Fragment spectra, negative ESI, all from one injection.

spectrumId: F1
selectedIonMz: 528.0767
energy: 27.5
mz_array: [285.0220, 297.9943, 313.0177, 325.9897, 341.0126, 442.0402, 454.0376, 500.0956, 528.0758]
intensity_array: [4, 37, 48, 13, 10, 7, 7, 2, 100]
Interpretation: Unknown.

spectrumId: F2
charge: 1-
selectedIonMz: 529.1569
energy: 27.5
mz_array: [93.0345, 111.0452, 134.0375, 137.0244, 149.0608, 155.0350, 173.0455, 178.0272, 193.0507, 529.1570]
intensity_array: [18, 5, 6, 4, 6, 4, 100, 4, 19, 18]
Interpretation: Likely formula C23H30O14 ([M-H]-, ion C23H29O14-).
Fragment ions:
  93.0345 C6H5O-
  111.0452 C6H7O2-
  137.0244 C7H5O3-
  149.0608 C9H9O2-
  155.0350 C7H7O4-
  173.0455 C7H9O5-
  193.0507 C10H9O4-
  529.1570 C23H29O14- precursor
Possible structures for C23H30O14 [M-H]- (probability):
  COc1cc(C=CC(=O)OC2C(O)CC(O)(C(=O)O)CC2O)ccc1OC1OC(CO)C(O)C(O)C1O (in silico) 0.13
  COc1cc(C=CC(=O)OC2CC(O)(C(=O)O)CC(O)C2O)ccc1OC1OC(CO)C(O)C(O)C1O 0.07
  other 0.80

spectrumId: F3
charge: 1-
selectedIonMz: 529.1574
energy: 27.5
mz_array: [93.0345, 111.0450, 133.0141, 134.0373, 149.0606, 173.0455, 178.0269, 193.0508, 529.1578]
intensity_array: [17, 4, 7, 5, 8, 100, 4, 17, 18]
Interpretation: Likely formula C23H30O14 ([M-H]-, ion C23H29O14-).
Fragment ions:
  93.0345 C6H5O-
  111.0450 C6H7O2-
  133.0141 C4H5O5-
  149.0606 C9H9O2-
  173.0455 C7H9O5-
  193.0508 C10H9O4-
  529.1578 C23H29O14- precursor
Possible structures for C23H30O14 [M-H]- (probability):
  COc1cc(C=CC(=O)OC2C(O)CC(O)(C(=O)O)CC2O)ccc1OC1OC(CO)C(O)C(O)C1O (in silico) 0.13
  COc1cc(C=CC(=O)OC2CC(O)(C(=O)O)CC(O)C2O)ccc1OC1OC(CO)C(O)C(O)C1O 0.07
  other 0.80

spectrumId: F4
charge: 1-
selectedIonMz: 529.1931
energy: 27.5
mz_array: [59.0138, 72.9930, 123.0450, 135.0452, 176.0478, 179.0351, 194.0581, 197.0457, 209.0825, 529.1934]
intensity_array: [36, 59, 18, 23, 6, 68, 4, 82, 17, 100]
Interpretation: Composition C24H33O13-; not identified further.
Fragment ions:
  59.0138 C2H3O2-
  72.9930 C2HO3-
  123.0450 C7H7O2-
  135.0452 C8H7O2-
  179.0351 C9H7O4-
  197.0457 C9H9O5-
  209.0825 C11H13O4-
  529.1934 C24H33O13- precursor

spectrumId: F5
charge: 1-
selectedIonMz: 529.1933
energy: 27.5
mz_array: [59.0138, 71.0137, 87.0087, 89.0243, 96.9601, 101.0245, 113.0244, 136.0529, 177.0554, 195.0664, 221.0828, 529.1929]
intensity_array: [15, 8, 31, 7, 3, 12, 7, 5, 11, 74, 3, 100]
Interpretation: Composition C24H33O13-; not identified further.
Fragment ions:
  59.0138 C2H3O2-
  71.0137 C3H3O2-
  87.0087 C3H3O3-
  89.0243 C3H5O3-
  101.0245 C4H5O3-
  113.0244 C5H5O3-
  177.0554 C10H9O3-
  195.0664 C10H11O4-
  221.0828 C12H13O4-
  529.1929 C24H33O13- precursor

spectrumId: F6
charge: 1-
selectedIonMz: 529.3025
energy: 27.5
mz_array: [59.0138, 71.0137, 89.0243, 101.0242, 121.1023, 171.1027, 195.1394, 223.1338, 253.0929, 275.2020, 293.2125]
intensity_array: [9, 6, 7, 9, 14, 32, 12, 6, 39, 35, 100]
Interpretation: Composition C27H45O10-; not identified further.
Fragment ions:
  59.0138 C2H3O2-
  71.0137 C3H3O2-
  89.0243 C3H5O3-
  101.0242 C4H5O3-
  121.1023 C9H13-
  171.1027 C9H15O3-
  195.1394 C12H19O2-
  223.1338 C13H19O3-
  253.0929 C9H17O8-
  275.2020 C18H27O2-
  293.2125 C18H29O3-

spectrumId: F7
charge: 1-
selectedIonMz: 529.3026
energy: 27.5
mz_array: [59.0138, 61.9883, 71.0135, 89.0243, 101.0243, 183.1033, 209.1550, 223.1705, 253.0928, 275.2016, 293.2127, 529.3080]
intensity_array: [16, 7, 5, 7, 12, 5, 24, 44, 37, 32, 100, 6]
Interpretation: Composition C27H45O10-; not identified further.
Fragment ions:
  59.0138 C2H3O2-
  71.0135 C3H3O2-
  89.0243 C3H5O3-
  101.0243 C4H5O3-
  183.1033 C10H15O3-
  209.1550 C13H21O2-
  223.1705 C14H23O2-
  253.0928 C9H17O8-
  275.2016 C18H27O2-
  293.2127 C18H29O3-
  529.3080 C27H45O10- precursor

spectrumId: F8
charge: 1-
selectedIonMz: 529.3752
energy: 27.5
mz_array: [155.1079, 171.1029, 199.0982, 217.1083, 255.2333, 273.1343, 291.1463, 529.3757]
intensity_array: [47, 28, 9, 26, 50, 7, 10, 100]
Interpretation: Likely formula C29H54O8 ([M-H]-, ion C29H53O8-).
Fragment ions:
  155.1079 C9H15O2-
  171.1029 C9H15O3-
  199.0982 C10H15O4-
  217.1083 C10H17O5-
  255.2333 C16H31O2-
  273.1343 C13H21O6-
  291.1463 C13H23O7-
  529.3757 C29H53O8- precursor

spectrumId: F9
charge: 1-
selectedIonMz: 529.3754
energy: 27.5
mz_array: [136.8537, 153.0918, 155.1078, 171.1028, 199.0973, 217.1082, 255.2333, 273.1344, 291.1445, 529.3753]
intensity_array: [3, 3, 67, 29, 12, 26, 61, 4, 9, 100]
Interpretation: Likely formula C29H54O8 ([M-H]-, ion C29H53O8-).
Fragment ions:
  153.0918 C9H13O2-
  155.1078 C9H15O2-
  171.1028 C9H15O3-
  199.0973 C10H15O4-
  217.1082 C10H17O5-
  255.2333 C16H31O2-
  273.1344 C13H21O6-
  291.1445 C13H23O7-
  529.3753 C29H53O8- precursor

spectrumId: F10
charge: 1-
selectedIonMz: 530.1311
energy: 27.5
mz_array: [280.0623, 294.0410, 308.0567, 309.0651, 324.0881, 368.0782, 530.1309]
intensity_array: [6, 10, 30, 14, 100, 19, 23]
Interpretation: Likely formula C25H25NO12 ([M-H]-, ion C25H24NO12-).
Fragment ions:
  280.0623 C16H10NO4-
  308.0567 C17H10NO5-
  309.0651 C17H11NO5-•
  324.0881 C18H14NO5-
  368.0782 C19H14NO7-
  530.1309 C25H24NO12- precursor

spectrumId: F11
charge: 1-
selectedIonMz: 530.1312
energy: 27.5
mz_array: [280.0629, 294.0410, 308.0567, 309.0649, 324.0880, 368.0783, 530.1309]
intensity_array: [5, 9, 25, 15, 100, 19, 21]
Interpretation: Likely formula C25H25NO12 ([M-H]-, ion C25H24NO12-).
Fragment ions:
  280.0629 C16H10NO4-
  308.0567 C17H10NO5-
  309.0649 C17H11NO5-•
  324.0880 C18H14NO5-
  368.0783 C19H14NO7-
  530.1309 C25H24NO12- precursor

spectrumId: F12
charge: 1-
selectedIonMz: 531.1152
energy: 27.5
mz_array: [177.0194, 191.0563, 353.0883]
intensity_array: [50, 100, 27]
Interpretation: Composition C25H23O13-; not identified further.
Fragment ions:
  177.0194 C9H5O4-
  191.0563 C7H11O6-
  353.0883 C16H17O9-

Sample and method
Organism listed for the study: Coptis chinensis
Instrument: Q Exactive
Study: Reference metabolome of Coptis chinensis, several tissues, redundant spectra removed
